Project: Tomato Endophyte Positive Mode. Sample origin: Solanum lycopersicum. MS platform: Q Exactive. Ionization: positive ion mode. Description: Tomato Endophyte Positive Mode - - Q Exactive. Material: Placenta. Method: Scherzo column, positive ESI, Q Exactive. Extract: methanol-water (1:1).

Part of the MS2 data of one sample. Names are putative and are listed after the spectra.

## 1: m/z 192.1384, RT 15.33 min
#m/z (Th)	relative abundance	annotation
91.0837	4
105.0700	57	C8H9+ (C4H9NO lost)
120.0808	8	C8H10N+ (C4H8O lost)
133.0651	100	C9H9O+ (C3H9N lost)
146.0969	27	C10H12N+ (C2H6O lost)
192.1387	80	precursor
## 2: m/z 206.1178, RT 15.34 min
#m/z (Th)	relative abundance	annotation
82.0287	5	C4H4NO+
91.0545	31	C7H7+
119.0492	44	C8H7O+ (C4H9NO lost)
119.0863	8	C9H11+ (C3H5NO2 lost)
123.0445	8	C7H7O2+ (C5H9N lost)
147.0442	6	C9H7O2+ (C3H9N lost)
147.0806	25	C10H11O+ (C2H5NO lost)
206.1175	100	precursor
## 3: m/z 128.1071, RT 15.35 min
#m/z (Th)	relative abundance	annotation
74.0599	3	C3H8NO+ (C4H6 lost)
82.0654	20	C5H8N+ (C2H6O lost)
84.0809	3	C5H10N+ (C2H4O lost)
100.0760	7	C5H10NO+ (C2H4 lost)
102.0522	3
103.8725	3
110.0604	3
128.1071	100	precursor
## 4: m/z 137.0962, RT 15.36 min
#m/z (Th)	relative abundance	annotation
81.0700	9	C6H9+ (C3H4O lost)
95.0857	27	C7H11+ (C2H2O lost)
109.1012	9	C8H13+ (CO lost)
132.8336	6
137.0963	100	precursor
## 5: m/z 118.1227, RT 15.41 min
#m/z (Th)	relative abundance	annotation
72.0812	57	C4H10N+ (C2H6O lost)
74.0969	3	C4H12N+ (C2H4O lost)
86.0967	10	C5H12N+ (CH4O lost)
87.0445	5
95.0493	4
100.1121	44	C6H14N+ (H2O lost)
111.1118	2
118.1228	100	precursor
## 6: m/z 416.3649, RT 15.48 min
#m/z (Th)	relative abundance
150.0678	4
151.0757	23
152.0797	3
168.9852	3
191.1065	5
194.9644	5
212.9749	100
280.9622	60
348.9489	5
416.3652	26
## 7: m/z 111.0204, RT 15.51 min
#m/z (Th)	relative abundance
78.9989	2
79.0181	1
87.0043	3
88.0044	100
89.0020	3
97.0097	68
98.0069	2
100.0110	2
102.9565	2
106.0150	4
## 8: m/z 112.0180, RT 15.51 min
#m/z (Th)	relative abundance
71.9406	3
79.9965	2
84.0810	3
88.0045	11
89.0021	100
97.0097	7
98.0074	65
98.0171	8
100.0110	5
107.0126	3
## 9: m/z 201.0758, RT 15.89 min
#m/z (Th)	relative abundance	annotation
95.0494	19	C6H7O+
109.0650	25	C7H9O+ (C2H4O4 lost)
123.0442	19	C7H7O2+ (C2H6O3 lost)
127.0392	100	C6H7O3+ (C3H6O2 lost)
137.0599	54	C8H9O2+ (CH2O2 + H2O lost)
141.0552	23	C7H9O3+ (C2H4O2 lost)
155.0706	24	C8H11O3+ (CH2O2 lost)
165.0550	38	C9H9O3+ (2 H2O lost)
183.0656	46	C9H11O4+ (H2O lost)
201.0751	28	precursor
## 10: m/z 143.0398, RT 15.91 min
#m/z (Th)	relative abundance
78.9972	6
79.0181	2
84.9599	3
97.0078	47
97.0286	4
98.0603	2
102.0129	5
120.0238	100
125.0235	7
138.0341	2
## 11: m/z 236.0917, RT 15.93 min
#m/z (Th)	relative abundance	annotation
134.0603	53	C8H8NO+
162.0553	20	C9H8NO2+ (C3H6O2 lost)
172.0760	30	C11H10NO+ (CH2O2 + H2O lost)
186.9917	20
190.0866	32	C11H12NO2+ (CH2O2 lost)
205.0028	18
208.0972	48	C11H14NO3+ (CO lost)
218.0814	31	C12H12NO3+ (H2O lost)
230.9813	20
236.0918	100	precursor

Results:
1 (192.1384): Composition C12H18NO+; not identified further.
2 (206.1178): Composition C12H16NO2+; not identified further.
3 (128.1071): Composition C7H14NO+; not identified further.
4 (137.0962): Composition C9H13O+; not identified further.
Chance of each structure for C9H12O [M+H]+: 4-methylidene-2,5,6,6a-tetrahydro-1H-pentalen-2-ol, C=C1CCC2CC(O)C=C12, p=15%; 2-cyclohex-2-en-1-ylidenepropanal, CC(C=O)=C1C=CCCC1, p=7%; 7-methylidene-4,5,6,7a-tetrahydro-3aH-1-benzofuran, C=C1CCCC2C=COC12, p=7%; 5-methylidene-4-oxatricyclo[4.3.0.03,8]nonane, C=C1OC2CC3CC2CC13, p=5%; spiro[2.5]oct-7-ene-7-carbaldehyde, O=CC1=CC2(CCC1)CC2, p=4%; something else, p=62%
5 (118.1227): N,N-Diethylethanolamine, CCN(CC)CCO; C6H15NO, [M+H]+. No standard was run. Likely class: Organonitrogen compounds.
Chance of each structure for C6H15NO [M+H]+: N,N-Diethylethanolamine, CCN(CC)CCO, p=97%; something else, p=3%
6 (416.3649): No annotation.
7 (111.0204): Unassigned.
8 (112.0180): No confident match or formula.
9 (201.0758): Composition C9H13O5+; not identified further.
10 (143.0398): Unknown.
11 (236.0917): Composition C12H14NO4+; not identified further.
